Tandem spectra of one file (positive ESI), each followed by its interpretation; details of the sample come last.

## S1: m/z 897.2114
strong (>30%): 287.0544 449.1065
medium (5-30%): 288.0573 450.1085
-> Composition C42H41O22+; not identified further. Likely class: Flavonoids. RT 233 s.
Structure candidates for C21H20O11 [2M+H]+, most likely first: Luteolin-7-glucoside, O=c1cc(-c2ccc(O)c(O)c2)oc2cc(OC3OC(CO)C(O)C(O)C3O)cc(O)c12 30% | Luteolin-4'-O-glucoside, O=c1cc(-c2ccc(OC3OC(CO)C(O)C(O)C3O)c(O)c2)oc2cc(O)cc(O)c12 6% | kaempferol-7-O-hexoside, O=c1c(O)c(-c2ccc(O)cc2)oc2cc(OC3OC(CO)C(O)C(O)C3O)cc(O)c12 4% | Plantaginin, O=c1cc(-c2ccc(O)cc2)oc2cc(OC3OC(CO)C(O)C(O)C3O)c(O)c(O)c12 4% | other 56%
Assigned peaks: m/z 287.0544 C15H11O6+ | m/z 449.1065 C21H21O11+

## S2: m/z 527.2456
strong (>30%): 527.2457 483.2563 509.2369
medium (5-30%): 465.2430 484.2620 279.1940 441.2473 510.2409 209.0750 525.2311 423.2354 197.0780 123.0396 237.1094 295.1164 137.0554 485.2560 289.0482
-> Composition C24H40NaO11+; not identified further. RT 277 s.
Assigned peaks: m/z 465.2430 C23H38NaO8+ loss of CH2O3 | m/z 483.2563 C23H40NaO9+ loss of CO2 | m/z 509.2369 C24H38NaO10+ loss of H2O | m/z 527.2457 C24H40NaO11+ (precursor)

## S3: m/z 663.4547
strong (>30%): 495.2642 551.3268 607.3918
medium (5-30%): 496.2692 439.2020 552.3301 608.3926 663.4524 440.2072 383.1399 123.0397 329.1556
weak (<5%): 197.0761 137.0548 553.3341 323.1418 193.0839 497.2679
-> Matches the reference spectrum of Tris(2,4-di-tert-butylphenyl)phosphate. Formula C42H63O4P, ion [M+H]+, structure CC(C)(C)c1ccc(OP(=O)(Oc2ccc(C(C)(C)C)cc2C(C)(C)C)Oc2ccc(C(C)(C)C)cc2C(C)(C)C)c(C(C)(C)C)c1. RT 691 s.
Assigned peaks: m/z 383.1399 C22H24O4P+ | m/z 439.2020 C26H32O4P+ | m/z 495.2642 C30H40O4P+ | m/z 551.3268 C34H48O4P+ | m/z 607.3918 C38H56O4P+ loss of C4H8 | m/z 663.4524 C42H64O4P+ (precursor)

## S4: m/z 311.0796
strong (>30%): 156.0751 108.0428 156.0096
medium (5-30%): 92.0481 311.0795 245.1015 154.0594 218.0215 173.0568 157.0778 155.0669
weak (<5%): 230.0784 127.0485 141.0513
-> Level 2: Sulfadoxine | C12H14N4O4S | [M+H]+ | COc1ncnc(NS(=O)(=O)c2ccc(N)cc2)c1OC Alternative with the same formula: Sulfadimethoxine (COc1cc(NS(=O)(=O)c2ccc(N)cc2)nc(OC)n1). RT 261 s.
Assigned peaks: m/z 108.0428 C4H4N4+• | m/z 156.0096 C4H4N4OS+• | m/z 173.0568 C6H9N2O4+ | m/z 311.0795 C12H15N4O4S+ (precursor)

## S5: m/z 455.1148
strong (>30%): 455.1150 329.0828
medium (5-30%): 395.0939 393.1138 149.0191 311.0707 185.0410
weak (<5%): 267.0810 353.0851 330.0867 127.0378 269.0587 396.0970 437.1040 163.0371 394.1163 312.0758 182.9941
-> Neutral formula C18H24O12 ([M+Na]+); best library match Licoagroside B, SMILES C(C)(O)(CC(=O)O)CC(=O)OCC1OC(Oc2c(C)occc2=O)C(O)C(O)C1O. A positional isomer or stereoisomer could give the same spectrum. RT 184 s.
Assigned peaks: m/z 185.0410 C6H10NaO5+ | m/z 329.0828 C12H18NaO9+ | m/z 393.1138 C17H22NaO9+ loss of CH2O3 | m/z 395.0939 C16H20NaO10+ loss of C2H4O2 | m/z 455.1150 C18H24NaO12+ (precursor)

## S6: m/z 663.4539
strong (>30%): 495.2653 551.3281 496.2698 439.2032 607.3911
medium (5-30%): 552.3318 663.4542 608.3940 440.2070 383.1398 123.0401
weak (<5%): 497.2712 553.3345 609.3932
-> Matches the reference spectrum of Tris(2,4-di-tert-butylphenyl)phosphate. Formula C42H63O4P, ion [M+H]+, structure CC(C)(C)c1ccc(OP(=O)(Oc2ccc(C(C)(C)C)cc2C(C)(C)C)Oc2ccc(C(C)(C)C)cc2C(C)(C)C)c(C(C)(C)C)c1. RT 692 s.
Assigned peaks: m/z 383.1398 C22H24O4P+ | m/z 439.2032 C26H32O4P+ | m/z 495.2653 C30H40O4P+ | m/z 551.3281 C34H48O4P+ | m/z 607.3911 C38H56O4P+ loss of C4H8 | m/z 663.4542 C42H64O4P+ (precursor)

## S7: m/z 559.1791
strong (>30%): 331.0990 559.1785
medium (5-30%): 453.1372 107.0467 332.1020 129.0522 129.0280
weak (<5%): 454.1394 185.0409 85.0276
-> Ion C26H32NaO12+, likely [M+Na]+ of C26H32O12; structure open. RT 271 s.
Assigned peaks: m/z 107.0467 C5H8NaO+ | m/z 129.0522 C4H10NaO3+ | m/z 185.0409 C6H10NaO5+ | m/z 331.0990 C12H20NaO9+ | m/z 559.1785 C26H32NaO12+ (precursor)

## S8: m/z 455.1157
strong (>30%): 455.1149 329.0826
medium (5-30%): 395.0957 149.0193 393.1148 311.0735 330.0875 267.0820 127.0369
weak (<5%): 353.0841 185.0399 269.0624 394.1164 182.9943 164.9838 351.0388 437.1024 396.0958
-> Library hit: Licoagroside B; C18H24O12; [M+Na]+; Cc1occc(=O)c1OC1OC(COC(=O)CC(C)(O)CC(=O)O)C(O)C(O)C1O. Isomers are not excluded. RT 186 s.
Assigned peaks: m/z 127.0369 C4H8NaO3+ | m/z 269.0624 C10H14NaO7+ | m/z 311.0735 C12H16NaO8+ | m/z 329.0826 C12H18NaO9+ | m/z 353.0841 C14H18NaO9+ | m/z 393.1148 C17H22NaO9+ loss of CH2O3 | m/z 395.0957 C16H20NaO10+ loss of C2H4O2 | m/z 455.1149 C18H24NaO12+ (precursor)

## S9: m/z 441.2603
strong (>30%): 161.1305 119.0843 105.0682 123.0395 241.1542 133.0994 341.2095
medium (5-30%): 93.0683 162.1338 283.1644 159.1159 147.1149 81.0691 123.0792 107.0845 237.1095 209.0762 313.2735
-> Ion C25H38NaO5+, likely [M+Na]+ of C25H38O5; structure open. RT 474 s.
Structure candidates for C25H38O5 [M+Na]+, most likely first: CC=C(C)C(=O)OC1C=C(C)CCC=C(C)CC(OC(=O)C(C)=CC)C1C(C)(C)O 16% | C=C(C)C1CC2(C)C(C)CC(OC(=O)C(C)=CC)CC2C(OC(=O)C(C)=CC)C1O 8% | other 76%
Assigned peaks: m/z 81.0691 C6H9+ | m/z 107.0845 C8H11+ | m/z 159.1159 C12H15+

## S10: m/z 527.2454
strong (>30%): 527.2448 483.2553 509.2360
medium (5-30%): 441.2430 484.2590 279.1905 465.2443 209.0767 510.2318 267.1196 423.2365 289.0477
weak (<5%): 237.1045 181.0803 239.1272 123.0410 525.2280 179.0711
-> Composition C24H40NaO11+; not identified further. RT 277 s.
Assigned peaks: m/z 239.1272 C13H19O4+ | m/z 441.2430 C21H38NaO8+ loss of C3H2O3 | m/z 465.2443 C23H38NaO8+ loss of CH2O3 | m/z 483.2553 C23H40NaO9+ loss of CO2 | m/z 509.2360 C24H38NaO10+ loss of H2O | m/z 527.2448 C24H40NaO11+ (precursor)

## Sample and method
Source given for the study: food metagenome
Instrument: maXis
Method: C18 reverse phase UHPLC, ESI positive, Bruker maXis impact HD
Material: not entered
Data set: GFOP - Food - Beverage - Data set 1
Repository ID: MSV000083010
